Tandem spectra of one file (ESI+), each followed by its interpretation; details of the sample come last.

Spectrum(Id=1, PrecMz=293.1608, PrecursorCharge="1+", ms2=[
    (81.0704, 4, "C6H9+"),
    (85.0653, 5, "C5H9O+"),
    (93.0702, 6, "C7H9+"),
    (95.0858, 5, "C7H11+"),
    (99.0444, 12, "C5H7O2+"),
    (105.0701, 5, "C8H9+"),
    (107.0858, 8, "C8H11+"),
    (109.1014, 7, "C8H13+"),
    (119.0857, 5, "C9H11+"),
    (135.1168, 5, "C10H15+"),
    (137.0458, 100, "C5H5N4O+"),
    (138.0490, 7),
    (139.1116, 6, "C9H15O+"),
    (147.1165, 4, "C11H15+"),
    (153.0908, 6, "C9H13O2+"),
    (175.1479, 6),
    (275.1503, 6, "C14H19N4O2+ (H2O lost)"),
    (293.1602, 44, "C14H21N4O3+ (precursor)")
])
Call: Formula C14H20N4O3 ([M+H]+), rings plus double bonds: 7. No structure assigned. RT 3.2 min.

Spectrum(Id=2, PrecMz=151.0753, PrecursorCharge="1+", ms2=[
    (67.0549, 4, "C5H7+ (C4H4O2 lost)"),
    (79.0548, 6, "C6H7+ (C3H4O2 lost)"),
    (95.0496, 10, "C6H7O+ (C3H4O lost)"),
    (95.0860, 12, "C7H11+ (C2O2 lost)"),
    (100.0248, 10),
    (105.0037, 5),
    (105.0702, 15, "C8H9+ (CH2O2 lost)"),
    (110.0090, 5),
    (123.0806, 100, "C8H11O+ (CO lost)"),
    (124.0839, 10),
    (128.0194, 24),
    (151.0753, 8, "C9H11O2+ (precursor)")
])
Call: Composition C9H11O2+; not identified further. RT 2.2 min.

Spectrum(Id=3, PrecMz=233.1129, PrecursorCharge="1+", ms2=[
    (70.0658, 5),
    (84.0449, 12, "C4H6NO+"),
    (86.0606, 6, "C4H8NO+"),
    (86.0969, 100, "C5H12N+"),
    (87.1003, 5),
    (102.0553, 5, "C4H8NO2+"),
    (104.0709, 29, "C4H10NO2+"),
    (120.0656, 5),
    (130.0499, 22, "C5H8NO3+"),
    (133.9661, 7),
    (151.9766, 6),
    (152.0705, 7),
    (169.0607, 5),
    (170.0811, 10, "C8H12NO3+ (CH5NO2 lost)"),
    (193.9301, 7),
    (198.0760, 7),
    (216.0865, 11, "C9H14NO5+ (NH3 lost)"),
    (233.1130, 7, "C9H17N2O5+ (precursor)")
])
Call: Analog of gamma-Glutamylleucine (CC(C)CC(N=C(O)CCC(N)C(=O)O)C(=O)O); mass difference -28.0313, -C2H4. So [M+H]+ of C9H16N2O5. The scaffold is a hypothesis. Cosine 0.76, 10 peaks. RT 0.3 min.

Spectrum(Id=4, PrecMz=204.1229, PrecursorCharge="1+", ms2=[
    (81.0705, 34, "C6H9+"),
    (95.0860, 6),
    (99.0809, 22),
    (109.0651, 33),
    (123.0805, 17),
    (127.0755, 27, "C7H11O2+ (C2H7NO2 lost)"),
    (128.9510, 5),
    (141.0910, 100, "C8H13O2+ (CH5NO2 lost)"),
    (142.0944, 11),
    (151.0753, 12, "C9H11O2+ (2 H2O + NH3 lost)"),
    (163.9400, 4),
    (169.0859, 81, "C9H13O3+ (H2O + NH3 lost)"),
    (170.0893, 9),
    (187.0964, 33, "C9H15O4+ (NH3 lost)")
])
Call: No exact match. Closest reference: gamma-Octanolactone, CCCCC1CCC(=O)O1 ([M+NH4]+ 160.1332), shifted by +43.9898 (+CO2). Likely C9H14O4, observed as [M+NH4]+. The link is tentative. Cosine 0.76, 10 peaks. RT 0.9 min.

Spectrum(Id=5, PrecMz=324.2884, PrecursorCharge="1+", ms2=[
    (57.0707, 12, "C4H9+"),
    (60.0452, 7, "C2H6NO+"),
    (62.0608, 100, "C2H8NO+"),
    (67.0550, 11, "C5H7+"),
    (69.0707, 9, "C5H9+"),
    (71.0863, 10, "C5H11+"),
    (80.9484, 7),
    (81.0705, 12, "C6H9+"),
    (83.0862, 8, "C6H11+"),
    (95.0860, 14, "C7H11+"),
    (97.1016, 12, "C7H13+"),
    (107.9673, 7),
    (109.1014, 15, "C8H13+"),
    (183.1018, 8),
    (282.3146, 7),
    (295.8122, 7),
    (307.2635, 11, "C20H35O2+ (NH3 lost)"),
    (324.2895, 10, "C20H38NO2+ (precursor)")
])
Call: Fragments are those of a N-acylethanolamine. Mass fits NAE 18:2, C20H37NO2, as [M+H]+. The chain is known only by its carbons and double bonds. RT 5.9 min.

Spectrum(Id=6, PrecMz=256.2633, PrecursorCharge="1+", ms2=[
    (57.0707, 8, "C4H9+"),
    (64.9396, 3),
    (83.0084, 3),
    (88.0764, 14, "C4H10NO+"),
    (89.0603, 4),
    (102.0920, 3, "C5H12NO+"),
    (121.1012, 3, "C9H13+"),
    (134.0822, 4),
    (187.8361, 3),
    (193.8638, 4),
    (234.1952, 3),
    (256.2632, 100, "C16H34NO+ (precursor)")
])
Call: Likely formula C16H33NO ([M+H]+, ion C16H34NO+). RT 6.6 min.
Chance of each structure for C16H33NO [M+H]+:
  28% 4-Dodecylmorpholine, CCCCCCCCCCCCN1CCOCC1
  6% Palmitamide, CCCCCCCCCCCCCCCC(N)=O
  66% something else

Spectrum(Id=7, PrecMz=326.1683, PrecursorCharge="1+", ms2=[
    (57.9319, 5),
    (61.0335, 5),
    (70.0659, 7, "C4H8N+"),
    (146.9819, 7),
    (152.0318, 13, "C5H7NNaO3+"),
    (167.0899, 7),
    (169.0583, 10, "C5H10N2NaO3+"),
    (195.0739, 14, "C7H12N2NaO3+"),
    (195.7817, 7),
    (213.0845, 74, "C7H14N2NaO4+"),
    (288.8011, 8),
    (307.0666, 7),
    (326.1682, 100, "C13H25N3NaO5+ (precursor)")
])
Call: Likely formula C13H25N3O5 ([M+Na]+, ion C13H25N3NaO5+). RT 1.1 min.

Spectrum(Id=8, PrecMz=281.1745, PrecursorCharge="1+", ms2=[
    (71.0498, 15, "C4H7O+"),
    (99.0446, 10, "C5H7O2+"),
    (99.0809, 10, "C6H11O+"),
    (109.0652, 10, "C7H9O+"),
    (123.0803, 10, "C8H11O+"),
    (125.0964, 10, "C8H13O+"),
    (127.1119, 100, "C8H15O+"),
    (151.1118, 15, "C10H15O+"),
    (155.1066, 57, "C9H15O2+"),
    (157.1011, 10),
    (159.0803, 17),
    (177.0911, 53, "C11H13O2+"),
    (192.0842, 10),
    (194.0998, 12),
    (195.1020, 15, "C11H15O3+ (C5H10O lost)"),
    (245.1533, 22, "C16H21O2+ (2 H2O lost)"),
    (263.1637, 13, "C16H23O3+ (H2O lost)"),
    (281.1727, 24, "C16H25O4+ (precursor)")
])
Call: Composition C16H25O4+; not identified further. RT 3.6 min.

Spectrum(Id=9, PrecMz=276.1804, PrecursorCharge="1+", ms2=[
    (95.0861, 14, "C7H11+"),
    (97.0653, 25, "C6H9O+"),
    (99.0446, 41, "C5H7O2+"),
    (111.0807, 16, "C7H11O+"),
    (115.0757, 19, "C6H11O2+"),
    (123.0807, 16, "C8H11O+"),
    (137.0962, 19, "C9H13O+"),
    (155.1065, 28, "C9H15O2+"),
    (163.1120, 15, "C11H15O+"),
    (177.1275, 28, "C12H17O+ (CH9NO4 lost)"),
    (193.1224, 18, "C12H17O2+ (CH9NO3 lost)"),
    (195.1380, 17, "C12H19O2+ (CH7NO3 lost)"),
    (205.1225, 45, "C13H17O2+ (H9NO3 lost)"),
    (223.1328, 68, "C13H19O3+ (2 H2O + NH3 lost)"),
    (224.1359, 17),
    (241.1071, 27),
    (241.1436, 100, "C13H21O4+ (H2O + NH3 lost)"),
    (259.1534, 35)
])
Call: Composition C13H26NO5+; not identified further. RT 2.5 min.

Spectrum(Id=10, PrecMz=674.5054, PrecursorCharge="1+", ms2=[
    (57.0343, 4, "C3H5O+"),
    (59.0499, 100, "C3H7O+"),
    (60.0533, 6),
    (89.0602, 6, "C4H9O2+ (piece *COC(C)CO)"),
    (91.8869, 4),
    (117.0913, 32, "C6H13O2+"),
    (175.1327, 10, "C9H19O3+"),
    (233.1749, 6, "C12H25O4+")
])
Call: C33H68O12, seen as [M+NH4]+; assigned to PPG (11), CC(O)COC(C)COC(C)COC(C)COC(C)COC(C)COC(C)COC(C)COC(C)COC(C)COC(C)CO. Likely class: Organooxygen compounds. RT 4.7 min.
Chance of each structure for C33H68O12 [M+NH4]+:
  93% PPG (11), CC(O)COC(C)COC(C)COC(C)COC(C)COC(C)COC(C)COC(C)COC(C)COC(C)COC(C)CO
  7% something else

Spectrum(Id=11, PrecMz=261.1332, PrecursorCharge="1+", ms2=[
    (74.0971, 24),
    (79.0549, 13, "C6H7+"),
    (81.0705, 25, "C6H9+"),
    (95.0860, 36, "C7H11+"),
    (98.9845, 7),
    (105.0702, 11, "C8H9+"),
    (109.0652, 17, "C7H9O+"),
    (123.0806, 100, "C8H11O+"),
    (124.0839, 8),
    (125.0599, 17, "C7H9O2+"),
    (141.0910, 27, "C8H13O2+"),
    (151.0754, 44, "C9H11O2+"),
    (169.0859, 17, "C9H13O3+ (C3H8O3 lost)"),
    (185.0809, 12, "C9H13O4+ (C3H8O2 lost)"),
    (187.0964, 23, "C9H15O4+ (C3H6O2 lost)"),
    (227.1276, 7),
    (243.1225, 38, "C12H19O5+ (H2O lost)"),
    (244.1256, 7)
])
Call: Likely formula C12H20O6 ([M+H]+, ion C12H21O6+). RT 2.4 min.

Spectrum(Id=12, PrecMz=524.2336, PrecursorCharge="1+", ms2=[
    (69.0343, 5, "C4H5O+"),
    (87.0448, 7, "C4H7O2+"),
    (97.0290, 8, "C5H5O2+"),
    (115.0394, 9, "C5H7O3+"),
    (133.0500, 9, "C5H9O4+"),
    (153.0548, 12, "C8H9O3+"),
    (167.0704, 5, "C9H11O3+"),
    (185.0808, 100, "C9H13O4+"),
    (186.0844, 12),
    (194.0577, 7),
    (195.1018, 4, "C11H15O3+"),
    (197.0814, 6, "C10H13O4+"),
    (209.0806, 13, "C11H13O4+"),
    (227.0911, 15, "C11H15O5+"),
    (251.0917, 6, "C13H15O5+"),
    (263.0916, 4, "C14H15O5+"),
    (281.1015, 13)
])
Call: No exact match. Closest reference: Kelampayoside A, COc1cc(OC2OC(COC3OCC(O)(CO)C3O)C(O)C(O)C2O)cc(OC)c1OC ([M+NH4]+ 496.2025), shifted by +28.0313 (+C2H4). So [M+NH4]+ of C22H34O13. The formula is firmer than the structure. RT 2.2 min.

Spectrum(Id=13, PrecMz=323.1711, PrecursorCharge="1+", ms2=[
    (70.0658, 57, "C4H8N+"),
    (86.0608, 9, "C4H8NO+"),
    (112.0508, 17, "C4H6N3O+"),
    (113.0712, 83, "C5H9N2O+"),
    (115.0869, 29, "C5H11N2O+"),
    (120.0810, 98, "C8H10N+"),
    (121.0842, 10),
    (141.0660, 12, "C6H9N2O2+"),
    (166.0862, 86, "C9H12NO2+"),
    (167.0897, 10),
    (215.1178, 8, "C13H15N2O+"),
    (243.1127, 42, "C14H15N2O2+ (CH8N2O2 lost)"),
    (244.1170, 7),
    (260.1395, 17, "C14H18N3O2+ (CH5NO2 lost)"),
    (289.1180, 54),
    (290.1211, 8),
    (306.1446, 100, "C15H20N3O4+ (NH3 lost)"),
    (307.1475, 28)
])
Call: Likely formula C15H22N4O4 ([M+H]+, ion C15H23N4O4+). Likely class: Carboxylic acids and derivatives. RT 1.1 min.
Chance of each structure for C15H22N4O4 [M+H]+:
  21% NC(=O)NCCCC(N)C(=O)NC(Cc1ccccc1)C(=O)O (in silico)
  79% something else

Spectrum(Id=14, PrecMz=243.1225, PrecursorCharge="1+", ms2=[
    (71.0498, 24, "C4H7O+"),
    (81.0704, 28, "C6H9+"),
    (93.0704, 27, "C7H9+"),
    (95.0496, 41, "C6H7O+"),
    (97.0652, 24, "C6H9O+"),
    (99.0445, 36, "C5H7O2+"),
    (101.0601, 53, "C5H9O2+"),
    (109.1014, 27, "C8H13+"),
    (111.0807, 33, "C7H11O+"),
    (123.0805, 36, "C8H11O+"),
    (125.0963, 23, "C8H13O+"),
    (161.0959, 22, "C11H13O+ (CH6O4 lost)"),
    (165.0909, 26, "C10H13O2+ (C2H6O3 lost)"),
    (167.1067, 25, "C10H15O2+ (C2H4O3 lost)"),
    (179.1066, 35, "C11H15O2+ (CH2O2 + H2O lost)"),
    (183.1015, 100, "C10H15O3+ (C2H4O2 lost)"),
    (207.1015, 83, "C12H15O3+ (2 H2O lost)"),
    (207.1380, 30)
])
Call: Composition C12H19O5+; not identified further. RT 2.8 min.

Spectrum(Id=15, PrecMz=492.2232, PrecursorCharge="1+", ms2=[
    (59.0499, 31, "C3H7O+"),
    (89.0603, 5, "C4H9O2+"),
    (90.9771, 5),
    (91.8871, 5),
    (105.0339, 18, "C7H5O+"),
    (105.0703, 6, "C8H9+"),
    (117.0913, 13, "C6H13O2+"),
    (149.0234, 7, "C8H5O3+"),
    (149.0598, 100, "C9H9O2+"),
    (150.0630, 10),
    (163.0750, 16, "C10H11O2+"),
    (184.0735, 4),
    (193.0861, 16, "C11H13O3+"),
    (220.9344, 5),
    (288.9221, 7),
    (457.2892, 4)
])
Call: Likely formula C25H30O9 ([M+NH4]+, ion C25H34NO9+). Likely class: Benzene and substituted derivatives. RT 4.7 min.

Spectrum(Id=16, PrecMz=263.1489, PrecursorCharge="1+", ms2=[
    (55.0550, 17, "C4H7+"),
    (67.0550, 19, "C5H7+"),
    (83.0861, 25, "C6H11+"),
    (97.1016, 90, "C7H13+"),
    (99.0445, 25, "C5H7O2+"),
    (107.0860, 33, "C8H11+"),
    (117.0701, 15, "C9H9+"),
    (125.0963, 100, "C8H13O+"),
    (137.0459, 19),
    (145.0648, 34, "C10H9O+"),
    (171.1015, 36, "C9H15O3+ (C3H8O3 lost)"),
    (173.0597, 70),
    (189.1122, 63, "C9H17O4+ (C3H6O2 lost)"),
    (190.0626, 16),
    (205.0860, 54),
    (217.0859, 35),
    (227.1276, 94, "C12H19O4+ (2 H2O lost)"),
    (245.1384, 55, "C12H21O5+ (H2O lost)")
])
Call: Level 4: C12H22O6 | [M+H]+. RT 2.9 min.

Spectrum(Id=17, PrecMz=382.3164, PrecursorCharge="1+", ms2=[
    (57.0707, 11, "C4H9+"),
    (59.0499, 100, "C3H7O+"),
    (60.0532, 5),
    (74.0971, 7),
    (115.1119, 13, "C7H15O+"),
    (117.0913, 10, "C6H13O2+"),
    (149.0597, 7),
    (173.1536, 17, "C10H21O2+"),
    (365.2907, 4, "C19H41O6+ (NH3 lost)")
])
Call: Likely formula C19H40O6 ([M+NH4]+, ion C19H44NO6+). Likely class: Organooxygen compounds. RT 4.8 min.
Chance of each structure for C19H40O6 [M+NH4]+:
  21% 5,8,11,14-tetramethyl-4,7,10,13,16-pentaoxaicosan-2-ol, CCCCOCC(C)OCC(C)OCC(C)OCC(C)OCC(C)O
  10% CCCCOC(C)COC(C)COC(C)COC(C)COC(C)CO
  6% CC(C)COC(C)COC(C)COC(C)COC(C)COC(C)CO
  63% something else

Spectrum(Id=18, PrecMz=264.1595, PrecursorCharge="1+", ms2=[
    (55.0551, 13, "C4H7+"),
    (82.0658, 10, "C5H8N+"),
    (93.0704, 10, "C7H9+"),
    (99.0444, 14, "C5H7O2+"),
    (101.0602, 13, "C5H9O2+"),
    (119.0856, 8, "C9H11+"),
    (122.0964, 8, "C8H12N+"),
    (123.0805, 17, "C8H11O+"),
    (125.0597, 14, "C7H9O2+"),
    (128.9535, 20),
    (134.0965, 72, "C9H12N+"),
    (137.0961, 22, "C9H13O+"),
    (146.0964, 16, "C10H12N+"),
    (165.0910, 54, "C10H13O2+ (C5H9NO lost)"),
    (183.1016, 91, "C10H15O3+ (C5H7N lost)"),
    (184.1051, 15),
    (246.1488, 22, "C15H20NO2+ (H2O lost)"),
    (264.1594, 100, "C15H22NO3+ (precursor)")
])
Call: Composition C15H22NO3+; not identified further. RT 4.2 min.

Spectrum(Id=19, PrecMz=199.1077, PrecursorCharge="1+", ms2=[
    (55.9351, 5),
    (88.9689, 7),
    (95.0497, 4, "C6H7O+"),
    (128.9508, 32),
    (130.0499, 7, "C5H8NO3+ (C4H7N lost)"),
    (131.9743, 9),
    (135.9454, 9),
    (139.0865, 20, "C7H11N2O+ (C2H4O2 lost)"),
    (140.0705, 100, "C7H10NO2+ (C2H5NO lost)"),
    (141.0739, 8),
    (146.9613, 10),
    (157.0971, 41, "C7H13N2O2+ (C2H2O lost)"),
    (158.1003, 5),
    (158.9613, 10),
    (159.9691, 4),
    (176.9738, 4),
    (199.1076, 15, "C9H15N2O3+ (precursor)")
])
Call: Likely formula C9H14N2O3 ([M+H]+, ion C9H15N2O3+). RT 0.5 min.

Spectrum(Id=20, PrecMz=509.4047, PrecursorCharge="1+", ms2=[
    (57.0707, 27, "C4H9+"),
    (69.0706, 5, "C5H9+"),
    (71.0862, 33, "C5H11+"),
    (85.1018, 21, "C6H13+"),
    (89.0603, 100),
    (89.1079, 5),
    (90.0636, 5),
    (90.9773, 7),
    (91.8887, 9),
    (99.0444, 7, "C5H7O2+"),
    (133.0860, 46),
    (177.1125, 12),
    (180.9896, 11),
    (262.9040, 4),
    (283.1750, 7, "C12H27O7+"),
    (385.1779, 26),
    (421.9530, 5),
    (447.2544, 5)
])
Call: Likely formula C27H56O8 ([M+H]+, ion C27H57O8+). Likely class: Organooxygen compounds. RT 6.1 min.
Chance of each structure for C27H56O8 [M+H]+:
  28% CCCCCCCCCCCCCOCCOCCOCCOCCOCCOCCOCCO
  16% CCCCCCCCCCCCOCC(C)OCCOCCOCCOCCOCCOCCO
  56% something else

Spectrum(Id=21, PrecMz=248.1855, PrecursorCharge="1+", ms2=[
    (85.0653, 66, "C5H9O+"),
    (91.8884, 7),
    (93.0703, 8, "C7H9+"),
    (107.0858, 23, "C8H11+"),
    (109.0649, 9, "C7H9O+"),
    (121.1015, 10, "C9H13+"),
    (139.1118, 15, "C9H15O+"),
    (149.0959, 18, "C10H13O+ (C2H13NO3 lost)"),
    (151.0754, 8),
    (153.0909, 8, "C9H13O2+ (C3H13NO2 lost)"),
    (167.1066, 100, "C10H15O2+ (C2H11NO2 lost)"),
    (168.1101, 14),
    (169.0867, 9),
    (184.9702, 7),
    (185.1172, 31, "C10H17O3+ (C2H9NO lost)"),
    (195.1017, 9),
    (197.0805, 7),
    (224.9271, 18)
])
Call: Likely formula C12H22O4 ([M+NH4]+, ion C12H26NO4+). RT 1.5 min.

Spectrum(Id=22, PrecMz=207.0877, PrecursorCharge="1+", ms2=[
    (71.0498, 30, "C4H7O+"),
    (76.0764, 5),
    (87.0446, 6, "C4H7O2+"),
    (103.0393, 7),
    (113.0600, 6, "C6H9O2+ (C3H2N4 lost)"),
    (137.0458, 100, "C5H5N4O+ (C4H6O lost)"),
    (138.0491, 6),
    (171.0648, 6),
    (184.9694, 5),
    (207.0876, 92, "C9H11N4O2+ (precursor)")
])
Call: Likely formula C9H10N4O2 ([M+H]+, ion C9H11N4O2+). RT 0.6 min.
Chance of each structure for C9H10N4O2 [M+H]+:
  13% CC(=O)CCn1cnc2c(=O)[nH]cnc21 (in silico)
  7% CC(=O)CCn1cnc2nc[nH]c(=O)c21 (in silico)
  4% 9-(oxolan-2-yl)-1H-purin-6-one, O=c1[nH]cnc2c1ncn2C1CCCO1
  76% something else

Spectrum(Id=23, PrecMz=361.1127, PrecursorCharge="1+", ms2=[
    (70.0658, 8),
    (74.0607, 15),
    (95.0496, 14, "C6H7O+"),
    (102.0493, 5),
    (119.0818, 11),
    (123.0442, 13, "C7H7O2+"),
    (140.0467, 100, "C7H8O3+•"),
    (141.0501, 9),
    (155.0701, 86, "C8H11O3+"),
    (156.0735, 8),
    (181.0494, 7, "C9H9O4+"),
    (199.0599, 79, "C9H11O5+"),
    (200.0634, 11),
    (217.1046, 9),
    (284.1459, 6),
    (296.0378, 7),
    (318.1335, 5),
    (324.9242, 5)
])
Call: Likely formula C15H20O10 ([M+H]+, ion C15H21O10+). Likely class: Tannins. RT 1.0 min.
Chance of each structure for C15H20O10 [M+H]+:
  29% Benzoic acid + 1O, 2MeO, O-Hex, COc1cc(C(=O)OC2OC(CO)C(O)C(O)C2O)cc(OC)c1O
  13% Glucosyringic acid, COc1cc(C(=O)O)cc(OC)c1OC1OC(CO)C(O)C(O)C1O
  58% something else

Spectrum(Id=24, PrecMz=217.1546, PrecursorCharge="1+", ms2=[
    (70.0658, 6, "C4H8N+"),
    (71.0498, 6, "C4H7O+"),
    (72.0815, 100, "C4H10N+"),
    (73.0848, 6),
    (86.0606, 26, "C4H8NO+"),
    (95.0496, 9, "C6H7O+"),
    (97.0653, 14, "C6H9O+"),
    (99.0445, 31, "C5H7O2+"),
    (116.1072, 6, "C6H14NO+"),
    (130.0499, 7, "C5H8NO3+ (C5H13N lost)"),
    (136.9313, 8),
    (141.0909, 13, "C8H13O2+ (C2H8N2O lost)"),
    (154.9417, 16),
    (172.9523, 41),
    (173.0124, 6),
    (176.9719, 10),
    (190.9630, 9),
    (200.1277, 8, "C10H18NO3+ (NH3 lost)")
])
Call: Likely formula C10H20N2O3 ([M+H]+, ion C10H21N2O3+). Likely class: Carboxylic acids and derivatives. RT 0.5 min.
Chance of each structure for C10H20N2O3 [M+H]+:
  19% Valylvaline, CC(C)C(N)C(=O)NC(C(=O)O)C(C)C
  81% something else

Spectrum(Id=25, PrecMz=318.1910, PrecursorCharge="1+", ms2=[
    (93.0704, 11, "C7H9+"),
    (99.0445, 38, "C5H7O2+"),
    (101.0601, 22, "C5H9O2+"),
    (109.0652, 12, "C7H9O+"),
    (121.1014, 22, "C9H13+"),
    (123.0807, 10, "C8H11O+"),
    (146.0271, 19),
    (153.0910, 11, "C9H13O2+"),
    (165.0912, 12, "C10H13O2+"),
    (181.0861, 11),
    (183.1018, 21, "C10H15O3+"),
    (205.1228, 12, "C13H17O2+"),
    (219.1376, 13, "C14H19O2+ (CH9NO4 lost)"),
    (225.1125, 9, "C12H17O4+ (C3H11NO2 lost)"),
    (247.1329, 21, "C15H19O3+ (H9NO3 lost)"),
    (265.1433, 100, "C15H21O4+ (2 H2O + NH3 lost)"),
    (266.1469, 22),
    (283.1542, 17, "C15H23O5+ (H2O + NH3 lost)")
])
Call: Likely formula C15H24O6 ([M+NH4]+, ion C15H28NO6+). RT 2.8 min.

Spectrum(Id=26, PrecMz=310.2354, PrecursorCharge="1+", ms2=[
    (81.0705, 9, "C6H9+"),
    (91.8870, 4),
    (95.0860, 12, "C7H11+"),
    (99.0445, 5, "C5H7O2+"),
    (107.0859, 4, "C8H11+"),
    (109.1015, 5, "C8H13+"),
    (111.0808, 4, "C7H11O+"),
    (121.1012, 6, "C9H13+"),
    (123.0806, 6, "C8H11O+"),
    (125.0963, 6, "C8H13O+"),
    (131.0855, 4, "C10H11+"),
    (133.1014, 5, "C10H13+"),
    (137.0961, 4, "C9H13O+"),
    (149.0961, 5, "C10H13O+"),
    (254.8707, 5),
    (275.2006, 9),
    (276.2043, 5),
    (310.2351, 100, "C16H33NNaO3+ (precursor)")
])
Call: Composition C16H33NNaO3+; not identified further. This ion alone may not settle the call. RT 4.0 min.

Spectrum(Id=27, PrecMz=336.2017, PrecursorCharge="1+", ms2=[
    (81.0706, 17, "C6H9+"),
    (95.0497, 54, "C6H7O+"),
    (99.0445, 17, "C5H7O2+"),
    (109.0653, 16, "C7H9O+"),
    (111.0445, 21, "C6H7O2+"),
    (111.0808, 19, "C7H11O+"),
    (125.0964, 29, "C8H13O+"),
    (149.0964, 17, "C10H13O+"),
    (153.1276, 16, "C10H17O+"),
    (163.1119, 37, "C11H15O+"),
    (181.1228, 38, "C11H17O2+"),
    (189.1123, 16, "C9H17O4+"),
    (191.1064, 57, "C12H15O2+"),
    (227.1283, 58, "C12H19O4+"),
    (283.1542, 100, "C15H23O5+ (2 H2O + NH3 lost)"),
    (284.1575, 28),
    (301.1642, 58),
    (302.1683, 15)
])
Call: Likely formula C15H26O7 ([M+NH4]+, ion C15H30NO7+). RT 3.1 min.

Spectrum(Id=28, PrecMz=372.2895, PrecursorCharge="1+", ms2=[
    (57.0707, 15, "C4H9+"),
    (62.0608, 100, "C2H8NO+"),
    (67.0549, 11, "C5H7+"),
    (71.0862, 12, "C5H11+"),
    (79.0551, 13, "C6H7+"),
    (81.0705, 13, "C6H9+"),
    (89.0601, 17),
    (90.9771, 96),
    (91.0548, 25, "C7H7+"),
    (93.0704, 24, "C7H9+"),
    (95.0859, 14, "C7H11+"),
    (105.0701, 17, "C8H9+"),
    (117.0700, 11, "C9H9+"),
    (119.0857, 15, "C9H11+"),
    (131.0856, 17, "C10H11+"),
    (133.0858, 13),
    (133.1011, 14, "C10H13+"),
    (135.1167, 11, "C10H15+")
])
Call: Level 3: NAE 22:6 | C24H37NO2 | [M+H]+. RT 5.9 min.

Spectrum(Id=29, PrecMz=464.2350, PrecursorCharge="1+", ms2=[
    (60.0452, 4, "C2H6NO+"),
    (70.0658, 4, "C4H8N+"),
    (72.0815, 100, "C4H10N+"),
    (97.0652, 8, "C6H9O+"),
    (120.0657, 8, "C4H10NO3+"),
    (131.0818, 5, "C5H11N2O2+"),
    (141.0658, 5, "C6H9N2O2+"),
    (159.0764, 6, "C6H11N2O3+"),
    (159.1128, 4, "C7H15N2O2+"),
    (171.0763, 12, "C7H11N2O3+"),
    (187.1076, 8, "C8H15N2O3+"),
    (189.0870, 13, "C7H13N2O4+"),
    (207.0974, 14, "C7H15N2O5+"),
    (240.1342, 23, "C11H18N3O3+"),
    (270.1447, 5, "C12H20N3O4+")
])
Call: Likely formula C18H33N5O9 ([M+H]+, ion C18H34N5O9+). Likely class: Polypeptides. RT 0.5 min.
Chance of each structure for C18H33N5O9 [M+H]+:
  12% CC(N)C(=O)NC(CO)C(=O)NC(C(=O)NC(CO)C(=O)NC(C(=O)O)C(C)O)C(C)C (in silico)
  88% something else

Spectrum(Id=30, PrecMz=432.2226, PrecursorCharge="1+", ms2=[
    (91.0548, 5, "C7H7+"),
    (105.0702, 5, "C8H9+"),
    (119.0858, 7, "C9H11+"),
    (125.0965, 4, "C8H13O+"),
    (129.0702, 6, "C10H9+"),
    (131.0856, 8, "C10H11+"),
    (133.1014, 12, "C10H13+"),
    (147.0806, 5, "C10H11O+"),
    (175.1118, 39, "C12H15O+"),
    (176.1154, 6),
    (235.1329, 100, "C14H19O3+"),
    (236.1368, 14),
    (295.1539, 9, "C16H23O5+")
])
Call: Likely formula C20H30O9 ([M+NH4]+, ion C20H34NO9+). Likely class: Carboxylic acids and derivatives. RT 4.0 min.

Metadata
Organism: Homo sapiens
Mass spectrometer: Q Exactive
Study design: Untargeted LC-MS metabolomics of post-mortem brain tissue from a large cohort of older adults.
Material: brain tissue
Project: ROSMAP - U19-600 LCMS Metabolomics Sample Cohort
